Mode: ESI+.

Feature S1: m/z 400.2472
81.0697 : 140 = C6H9+; 84.0442 : 132 = C4H6NO+; 95.0853 : 128 = C7H11+; 105.0697 : 236 = C8H9+; 107.0853 : 205 = C8H11+; 109.1009 : 110 = C8H13+; 119.0853 : 136 = C9H11+; 145.1008 : 349 = C11H13+; 149.1322 : 112 = C11H17+; 156.1016 : 244 = C8H14NO2+; 159.1164 : 130 = C12H15+; 168.1014 : 109 = C9H14NO2+; 178.0859 : 148 = C10H12NO2+; 182.0809 : 111 = C9H12NO3+; 187.1477 : 113 = C14H19+; 188.0550 : 128; 196.0965 : 376 = C10H14NO3+; 200.0914 : 427 = C9H14NO4+; 201.1633 : 999 = C15H21+; 382.2350 : 174; 382.2739 : 315; 400.2453 : 264 = C24H34NO4+ (precursor)
Assignment: Likely formula C24H33NO4 ([M+H]+, ion C24H34NO4+). It comes off at 9.1 min.
Possible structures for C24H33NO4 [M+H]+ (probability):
- CC=CC=CC1C=CC2CC(C)CCC2C1(C)C(=O)C1C(=O)NC(C(C)O)C1=O 17%
- CC=CC=CC1C=CC2CC(C)CCC2C1(C)C(=O)C1=C(O)C(CO)N(C)C1=O (in silico) 7%
- not listed 76%

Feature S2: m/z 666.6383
57.0701 : 122 = C4H9+; 60.0446 : 999 = C2H6NO+; 67.0543 : 102 = C5H7+; 69.0698 : 81 = C5H9+; 71.0854 : 92 = C5H11+; 81.0698 : 144 = C6H9+; 83.0854 : 62 = C6H11+; 85.1012 : 65 = C6H13+; 95.0854 : 179 = C7H11+; 97.1012 : 62 = C7H13+; 109.1010 : 86 = C8H13+; 262.2525 : 405 = C18H32N+; 280.2632 : 409 = C18H34NO+; 298.2733 : 294 = C18H36NO2+; 316.2836 : 145 = C18H38NO3+; 368.3879 : 197 = C24H50NO+; 451.1143 : 102; 595.2425 : 68; 630.6171 : 113 = C42H80NO2+ loss of 2 H2O; 648.6270 : 798 = C42H82NO3+ loss of H2O; 649.6307 : 196; 666.6389 : 206 = C42H84NO4+ (precursor)
Assignment: Likely formula C42H83NO4 ([M+H]+, ion C42H84NO4+). It comes off at 8.7 min.

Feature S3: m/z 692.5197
55.0545 : 36; 57.0701 : 295 = C4H9+; 60.0444 : 23; 67.0542 : 72 = C5H7+; 69.0699 : 76 = C5H9+; 71.0855 : 269 = C5H11+; 81.0698 : 164 = C6H9+; 83.0854 : 136 = C6H11+; 85.1010 : 198 = C6H13+; 95.0854 : 267 = C7H11+; 97.1011 : 85 = C7H13+; 109.1011 : 159 = C8H13+; 111.1167 : 25; 123.1166 : 75 = C9H15+; 137.1322 : 25; 239.2366 : 91 = C16H31O+; 282.2786 : 583 = C18H36NO+; 283.2826 : 64; 313.2729 : 109 = C19H37O3+; 551.5027 : 999 = C35H67O4+; 552.5059 : 195
Assignment: phosphatidylethanolamine; PE 32:0; C37H74NO8P; [M+H]+. It comes off at 9.4 min.

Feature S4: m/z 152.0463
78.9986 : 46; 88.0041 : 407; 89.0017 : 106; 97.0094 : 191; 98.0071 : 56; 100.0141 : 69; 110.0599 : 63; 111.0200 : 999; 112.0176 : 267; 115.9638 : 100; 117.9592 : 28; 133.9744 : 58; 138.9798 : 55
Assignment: Unassigned. It comes off at 9.0 min.

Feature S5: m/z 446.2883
85.0645 : 127 = C5H9O+; 95.0854 : 133 = C7H11+; 113.0595 : 103 = C6H9O2+; 119.0854 : 136 = C9H11+; 159.1167 : 139 = C12H15+; 161.1321 : 404 = C12H17+; 168.1022 : 162 = C9H14NO2+; 170.1172 : 151 = C9H16NO2+; 182.1173 : 104 = C10H16NO2+; 214.1070 : 999 = C10H16NO4+; 215.1105 : 101; 261.1844 : 124 = C17H25O2+; 269.1897 : 128 = C19H25O+; 285.1853 : 172 = C19H25O2+; 287.1996 : 105 = C19H27O2+; 356.2207 : 128 = C22H30NO3+ loss of C4H10O2; 409.2716 : 140; 410.2689 : 260 = C26H36NO3+ loss of 2 H2O; 427.2802 : 110; 428.2795 : 465 = C26H38NO4+ loss of H2O; 429.2907 : 120; 446.2913 : 180 = C26H40NO5+ (precursor)
Assignment: Likely formula C26H39NO5 ([M+H]+, ion C26H40NO5+). It comes off at 9.1 min.

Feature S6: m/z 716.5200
57.0701 : 49 = C4H9+; 67.0542 : 47 = C5H7+; 69.0698 : 29; 71.0854 : 48 = C5H11+; 81.0697 : 72 = C6H9+; 83.0853 : 35; 85.1010 : 33; 95.0853 : 78 = C7H11+; 109.1009 : 39; 123.1166 : 21; 282.2784 : 109 = C18H36NO+; 306.2783 : 999 = C20H36NO+; 307.2816 : 119; 313.2728 : 151 = C19H37O3+; 337.2724 : 22; 575.5015 : 204 = C37H67O4+; 576.5051 : 49
Assignment: Lipid PE 34:2 (C39H74NO8P, [M+H]+); chains and positions are not fixed. It comes off at 9.1 min.

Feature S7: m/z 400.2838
95.0854 : 204 = C7H11+; 105.0697 : 223 = C8H9+; 107.0854 : 242 = C8H11+; 109.1010 : 162 = C8H13+; 119.0853 : 227 = C9H11+; 121.1010 : 132 = C9H13+; 145.1009 : 328 = C11H13+; 147.1165 : 139 = C11H15+; 149.1322 : 182 = C11H17+; 156.1017 : 502 = C8H14NO2+; 159.1165 : 140 = C12H15+; 168.1016 : 152 = C9H14NO2+; 178.0860 : 145 = C10H12NO2+; 182.1173 : 158 = C10H16NO2+; 187.1478 : 205 = C14H19+; 196.0966 : 334 = C10H14NO3+; 198.1122 : 191 = C10H16NO3+; 200.0915 : 708; 201.1634 : 999 = C15H21+; 203.1791 : 248 = C15H23+; 382.2740 : 684 = C25H36NO2+ loss of H2O; 400.2845 : 752 = C25H38NO3+ (precursor)
Assignment: Likely formula C25H37NO3 ([M+H]+, ion C25H38NO3+). It comes off at 8.4 min.
Possible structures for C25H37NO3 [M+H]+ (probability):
- CC=C(C)C1C(C)=CC2CCCC(C)C2C1C(=O)C1=C(O)C(C(C)C)N(C)C1=O 30%
- CC=C(C)C1C(C)=CC2CCCC(C)C2C1C(O)=C1C(=O)NC(C(C)CC)C1=O (in silico) 4%
- not listed 66%

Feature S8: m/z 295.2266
59.0493 : 438 = C3H7O+; 67.0542 : 346 = C5H7+; 71.0855 : 297 = C5H11+; 79.0542 : 211 = C6H7+; 81.0697 : 433 = C6H9+; 93.0696 : 435 = C7H9+; 95.0851 : 319 = C7H11+; 99.0804 : 299 = C6H11O+; 105.0697 : 217 = C8H9+; 107.0852 : 283 = C8H11+; 109.1010 : 273 = C8H13+; 121.1010 : 263 = C9H13+; 129.0546 : 260 = C6H9O3+; 133.1008 : 218 = C10H13+; 135.1167 : 219 = C10H15+; 147.1163 : 317 = C11H15+; 151.1112 : 450 = C10H15O+; 161.1319 : 235 = C12H17+; 179.1428 : 298 = C12H19O+; 241.0850 : 275; 259.0968 : 290; 277.2155 : 999 = C18H29O2+ loss of H2O
Assignment: Likely formula C18H30O3 ([M+H]+, ion C18H31O3+). It comes off at 9.2 min.

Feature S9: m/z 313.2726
55.0544 : 21 = C4H7+; 57.0337 : 169 = C3H5O+; 57.0701 : 483 = C4H9+; 67.0543 : 101 = C5H7+; 69.0699 : 86 = C5H9+; 71.0854 : 440 = C5H11+; 81.0697 : 185 = C6H9+; 83.0852 : 152 = C6H11+; 85.1010 : 297 = C6H13+; 89.0594 : 41; 91.0540 : 122 = C7H7+; 95.0853 : 264 = C7H11+; 97.1009 : 96 = C7H13+; 99.0801 : 19; 109.1009 : 161 = C8H13+; 123.1168 : 46 = C9H15+; 137.1322 : 21 = C10H17+; 239.2361 : 49 = C16H31O+ loss of C3H6O2; 257.2460 : 48; 273.0751 : 297; 277.2159 : 21; 313.2729 : 999 = C19H37O3+ (precursor)
Assignment: Composition C19H37O3+; not identified further. It comes off at 8.8 min.

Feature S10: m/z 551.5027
55.0544 : 93 = C4H7+; 57.0701 : 999 = C4H9+; 67.0542 : 223 = C5H7+; 69.0699 : 270 = C5H9+; 71.0855 : 915 = C5H11+; 81.0698 : 469 = C6H9+; 83.0854 : 411 = C6H11+; 85.1010 : 527 = C6H13+; 95.0853 : 689 = C7H11+; 97.1010 : 222 = C7H13+; 109.1010 : 389 = C8H13+; 111.1165 : 46 = C8H15+; 123.1166 : 152 = C9H15+; 137.1322 : 83 = C10H17+; 151.1477 : 23; 239.2363 : 171 = C16H31O+; 327.0773 : 22; 383.1389 : 23; 495.2669 : 21; 551.5024 : 878 = C35H67O4+ (precursor)
Assignment: Composition C35H67O4+; not identified further. It comes off at 9.4 min.

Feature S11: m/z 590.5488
62.0602 : 332; 67.0545 : 27; 69.0700 : 30; 71.0855 : 23; 81.0698 : 28 = C6H9+; 95.0854 : 25 = C7H11+; 306.2783 : 145; 308.2941 : 999 = C20H38NO+; 309.3004 : 120; 324.2891 : 29; 326.3046 : 259 = C20H40NO2+; 327.3080 : 25
Assignment: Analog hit: Cer 36:2;O2 | [M+H-H2O]+ | delta +44.0262 | +C2H4O. That gives C38H72NO3+. The formula is firmer than the structure. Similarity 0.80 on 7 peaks. It comes off at 9.7 min.

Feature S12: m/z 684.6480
60.0445 : 896 = C2H6NO+; 81.0699 : 64 = C6H9+; 83.0854 : 79 = C6H11+; 86.0599 : 96 = C4H8NO+; 90.0548 : 58 = C3H8NO2+; 95.0854 : 65 = C7H11+; 100.1120 : 87 = C6H14N+; 196.1328 : 82 = C11H18NO2+; 210.1486 : 199 = C12H20NO2+; 228.1593 : 104 = C12H22NO3+; 252.2681 : 104 = C17H34N+; 264.2682 : 506 = C18H34N+; 265.2496 : 131; 270.2784 : 68 = C17H36NO+; 282.2786 : 999 = C18H36NO+; 283.2820 : 93; 300.2890 : 286 = C18H38NO2+; 384.3826 : 63 = C24H50NO2+; 648.6270 : 132 = C42H82NO3+ loss of 2 H2O; 666.6375 : 698 = C42H84NO4+ loss of H2O; 667.6414 : 208; 684.6482 : 73 = C42H86NO5+ (precursor)
Assignment: Composition C42H86NO5+; not identified further. It comes off at 9.3 min.

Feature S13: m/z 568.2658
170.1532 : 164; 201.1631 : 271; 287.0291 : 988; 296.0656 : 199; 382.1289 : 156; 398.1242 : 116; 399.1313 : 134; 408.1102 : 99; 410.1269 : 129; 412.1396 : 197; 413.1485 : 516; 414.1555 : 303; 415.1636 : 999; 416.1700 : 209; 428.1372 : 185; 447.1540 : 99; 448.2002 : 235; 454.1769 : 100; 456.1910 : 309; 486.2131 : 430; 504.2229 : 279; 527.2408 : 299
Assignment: Unassigned. It comes off at 8.6 min.

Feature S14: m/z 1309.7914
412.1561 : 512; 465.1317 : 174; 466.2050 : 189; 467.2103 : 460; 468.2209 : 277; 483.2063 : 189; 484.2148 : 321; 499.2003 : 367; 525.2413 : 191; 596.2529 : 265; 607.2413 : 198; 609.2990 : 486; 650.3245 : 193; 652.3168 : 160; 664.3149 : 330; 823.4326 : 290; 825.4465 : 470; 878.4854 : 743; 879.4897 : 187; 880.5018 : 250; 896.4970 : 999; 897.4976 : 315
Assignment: No confident match or formula. It comes off at 9.4 min.

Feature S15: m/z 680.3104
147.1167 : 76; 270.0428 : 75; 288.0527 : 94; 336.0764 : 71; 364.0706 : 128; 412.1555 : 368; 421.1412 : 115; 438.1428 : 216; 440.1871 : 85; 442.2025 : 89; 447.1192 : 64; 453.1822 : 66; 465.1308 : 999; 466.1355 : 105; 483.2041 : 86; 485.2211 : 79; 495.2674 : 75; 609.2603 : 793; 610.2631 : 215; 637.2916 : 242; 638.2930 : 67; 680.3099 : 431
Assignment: Not annotated. It comes off at 8.7 min.

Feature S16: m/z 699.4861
81.0697 : 23; 95.0854 : 26; 98.0597 : 20; 100.1118 : 405 = C6H14N+; 182.1537 : 28 = C11H20NO+; 200.1642 : 223 = C11H22NO2+; 210.1484 : 999 = C12H20NO2+; 211.1521 : 77; 228.1589 : 523 = C12H22NO3+; 229.1621 : 31; 282.2781 : 145; 283.2819 : 24; 306.2784 : 724; 307.2815 : 218; 308.2940 : 314; 328.2110 : 157 = C17H30NO5+; 455.3108 : 37 = C24H43N2O6+; 555.3635 : 55 = C29H51N2O8+; 682.4595 : 142; 683.4632 : 25
Assignment: Level 3: C36H63N3O9 | [M+NH4]+ | Enniatin A or isomer | CCC(C)C1C(=O)OC(C(C)C)C(=O)N(C)C(C(C)CC)C(=O)OC(C(C)C)C(=O)N(C)C(C(C)CC)C(=O)OC(C(C)C)C(=O)N1C. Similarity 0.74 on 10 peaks. It comes off at 9.3 min.

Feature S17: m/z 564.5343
62.0602 : 333 = C2H8NO+; 282.2784 : 482 = C18H36NO+; 283.2821 : 41; 300.2893 : 137 = C18H38NO2+; 308.2940 : 999 = C20H38NO+; 309.3005 : 88; 326.3044 : 339 = C20H40NO2+; 327.3085 : 28
Assignment: Likely formula C36H69NO3 ([M+H]+, ion C36H70NO3+). It comes off at 9.3 min.
Possible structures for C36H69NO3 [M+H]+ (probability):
- N-hexadecanoyl-N-(2-hydroxyethyl)octadec-9-enamide, CCCCCCCCC=CCCCCCCCC(=O)N(CCO)C(=O)CCCCCCCCCCCCCCC 19%
- CCCCCCCCC=CCCCCCCCC(=O)NCCOC(=O)CCCCCCCCCCCCCCC (in silico) 10%
- CCCCCCCCC=CCCCCCCCC(=O)OCCNC(=O)CCCCCCCCCCCCCCC (in silico) 7%
- not listed 64%

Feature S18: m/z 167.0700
79.0541 : 132 = C6H7+ loss of C3H4O3; 81.0697 : 67 = C6H9+ loss of C3H2O3; 84.9596 : 66; 85.0283 : 88 = C4H5O2+ loss of C5H6O; 93.0698 : 101 = C7H9+ loss of C2H2O3; 97.0646 : 55 = C6H9O+ loss of C3H2O2; 107.0488 : 76 = C7H7O+ loss of C2H4O2; 107.0853 : 122; 111.0438 : 50 = C6H7O2+ loss of C3H4O; 111.0802 : 54 = C7H11O+ loss of C2O2; 120.0807 : 46; 121.0646 : 76 = C8H9O+ loss of CH2O2; 121.1010 : 119; 125.0596 : 118 = C7H9O2+ loss of C2H2O; 125.9720 : 57; 126.0546 : 85; 127.0388 : 45 = C6H7O3+ loss of C3H4; 139.0754 : 71 = C8H11O2+ loss of CO; 149.0596 : 162 = C9H9O2+ loss of H2O; 149.0963 : 91; 150.0546 : 60; 167.0699 : 999 = C9H11O3+ (precursor)
Assignment: Precursor ion composition C9H11O3+; no structure assigned. It comes off at 8.5 min.

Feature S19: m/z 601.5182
55.0545 : 183 = C4H7+; 57.0701 : 79 = C4H9+; 67.0542 : 600 = C5H7+; 69.0698 : 350 = C5H9+; 79.0541 : 133 = C6H7+; 81.0697 : 746 = C6H9+; 83.0854 : 269 = C6H11+; 91.0540 : 75 = C7H7+; 93.0697 : 222 = C7H9+; 95.0854 : 687 = C7H11+; 97.1011 : 199 = C7H13+; 107.0854 : 169 = C8H11+; 109.1010 : 315 = C8H13+; 121.1009 : 250 = C9H13+; 123.1166 : 159 = C9H15+; 133.1008 : 68 = C10H13+; 135.1167 : 170 = C10H15+; 137.1323 : 67 = C10H17+; 149.1320 : 89 = C11H17+; 263.2362 : 78 = C18H31O+; 265.2515 : 106 = C18H33O+; 601.5172 : 999 = C39H69O4+ (precursor)
Assignment: Likely formula C39H70O5 ([M+H-H2O]+, ion C39H69O4+). It comes off at 8.9 min.

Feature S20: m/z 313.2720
55.0544 : 58 = C4H7+; 57.0338 : 131 = C3H5O+; 57.0701 : 466 = C4H9+; 67.0543 : 99 = C5H7+; 69.0699 : 99 = C5H9+; 69.9969 : 77; 71.0855 : 397 = C5H11+; 81.0698 : 176 = C6H9+; 83.0854 : 126 = C6H11+; 85.1011 : 253 = C6H13+; 91.0542 : 179 = C7H7+; 95.0854 : 255 = C7H11+; 97.1011 : 82 = C7H13+; 103.0751 : 25 = C5H11O2+; 109.1010 : 117 = C8H13+; 123.1166 : 57 = C9H15+; 149.0228 : 63; 170.0448 : 39; 239.2373 : 40 = C16H31O+ loss of C3H6O2; 257.2467 : 45 = C16H33O2+ loss of C3H4O; 273.0754 : 368; 313.2731 : 999 = C19H37O3+ (precursor)
Assignment: Composition C19H37O3+; not identified further. It comes off at 8.4 min.

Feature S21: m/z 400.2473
81.0697 : 136 = C6H9+; 84.0442 : 125 = C4H6NO+; 95.0853 : 136 = C7H11+; 105.0697 : 231 = C8H9+; 107.0853 : 224 = C8H11+; 109.1010 : 131 = C8H13+; 119.0853 : 150 = C9H11+; 145.1009 : 330 = C11H13+; 149.1322 : 136 = C11H17+; 156.1016 : 330 = C8H14NO2+; 159.1164 : 169 = C12H15+; 178.0859 : 145 = C10H12NO2+; 182.1171 : 127 = C10H16NO2+; 187.1478 : 166 = C14H19+; 196.0965 : 366 = C10H14NO3+; 200.0913 : 547 = C9H14NO4+; 201.1633 : 999 = C15H21+; 203.1792 : 119 = C15H23+; 214.1069 : 121 = C10H16NO4+; 382.2345 : 123; 382.2735 : 459; 400.2449 : 230 = C24H34NO4+ (precursor)
Assignment: Likely formula C24H33NO4 ([M+H]+, ion C24H34NO4+). It comes off at 8.8 min.
Possible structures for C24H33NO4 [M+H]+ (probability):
- CC=CC=CC1C=CC2CC(C)CCC2C1(C)C(=O)C1C(=O)NC(C(C)O)C1=O 17%
- CC=CC=CC1C=CC2CC(C)CCC2C1(C)C(=O)C1=C(O)C(CO)N(C)C1=O (in silico) 7%
- not listed 76%

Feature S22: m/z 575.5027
55.0544 : 167 = C4H7+; 57.0701 : 720 = C4H9+; 67.0542 : 735 = C5H7+; 69.0698 : 325 = C5H9+; 71.0854 : 573 = C5H11+; 79.0541 : 124 = C6H7+; 81.0697 : 999 = C6H9+; 83.0854 : 360 = C6H11+; 85.1010 : 367 = C6H13+; 93.0697 : 193 = C7H9+; 95.0853 : 993 = C7H11+; 97.1010 : 182 = C7H13+; 107.0853 : 135 = C8H11+; 109.1010 : 483 = C8H13+; 121.1009 : 129 = C9H13+; 123.1166 : 266 = C9H15+; 133.1008 : 110 = C10H13+; 135.1165 : 84 = C10H15+; 137.1323 : 97 = C10H17+; 239.2365 : 113 = C16H31O+; 263.2366 : 97 = C18H31O+; 575.5018 : 997 = C37H67O4+ (precursor)
Assignment: Composition C37H67O4+; not identified further. Class: Glycerolipids. It comes off at 8.4 min.

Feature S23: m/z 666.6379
57.0701 : 120 = C4H9+; 60.0445 : 999 = C2H6NO+; 67.0542 : 89 = C5H7+; 69.0698 : 77 = C5H9+; 71.0854 : 93 = C5H11+; 81.0697 : 155 = C6H9+; 83.0853 : 79 = C6H11+; 85.1010 : 60 = C6H13+; 95.0853 : 175 = C7H11+; 97.1011 : 77 = C7H13+; 109.1009 : 89 = C8H13+; 119.0852 : 57 = C9H11+; 262.2524 : 393 = C18H32N+; 263.2322 : 52; 280.2628 : 398 = C18H34NO+; 298.2733 : 327 = C18H36NO2+; 316.2837 : 149 = C18H38NO3+; 368.3874 : 192 = C24H50NO+; 630.6157 : 116 = C42H80NO2+ loss of 2 H2O; 648.6268 : 674 = C42H82NO3+ loss of H2O; 649.6299 : 187; 666.6377 : 180 = C42H84NO4+ (precursor)
Assignment: Composition C42H84NO4+; not identified further. It comes off at 9.3 min.

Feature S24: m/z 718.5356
57.0700 : 227 = C4H9+; 67.0542 : 145 = C5H7+; 69.0698 : 164 = C5H9+; 71.0854 : 198 = C5H11+; 81.0697 : 241 = C6H9+; 83.0853 : 197 = C6H11+; 85.1010 : 140 = C6H13+; 95.0853 : 299 = C7H11+; 97.1010 : 133 = C7H13+; 109.1010 : 170 = C8H13+; 121.1009 : 86 = C9H13+; 123.1165 : 72 = C9H15+; 135.1165 : 68 = C10H15+; 282.2784 : 161 = C18H36NO+; 306.2783 : 179 = C20H36NO+; 307.2816 : 204; 308.2938 : 780 = C20H38NO+; 309.2975 : 91; 313.2727 : 132 = C19H37O3+; 576.5049 : 108; 577.5169 : 999 = C37H69O4+; 578.5204 : 219
Assignment: Fragments are those of a phosphatidylethanolamine. Mass fits PE 34:1, C39H76NO8P, as [M+H]+. It comes off at 9.5 min.

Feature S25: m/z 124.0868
56.0497 : 7 = C3H6N+ loss of C3H4N2; 80.0494 : 10 = C5H6N+ loss of CH4N2; 81.0446 : 25 = C4H5N2+ loss of C2H5N; 81.0698 : 7; 82.0525 : 12; 82.0650 : 9 = C5H8N+ loss of CH2N2; 83.0602 : 58 = C4H7N2+ loss of C2H3N; 84.0443 : 15; 96.0443 : 14; 97.0758 : 9 = C5H9N2+ loss of HCN; 107.0601 : 19 = C6H7N2+ loss of NH3; 124.0867 : 999 = C6H10N3+ (precursor)
Assignment: Composition C6H10N3+; not identified further. It comes off at 9.6 min.

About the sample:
MS platform: Q Exactive
Study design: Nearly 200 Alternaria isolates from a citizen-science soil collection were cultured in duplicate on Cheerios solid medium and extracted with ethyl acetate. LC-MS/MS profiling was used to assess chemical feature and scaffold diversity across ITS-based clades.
Run type: blank
Method: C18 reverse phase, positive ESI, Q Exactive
Title: Chemical and Genetic Fungal Diversity
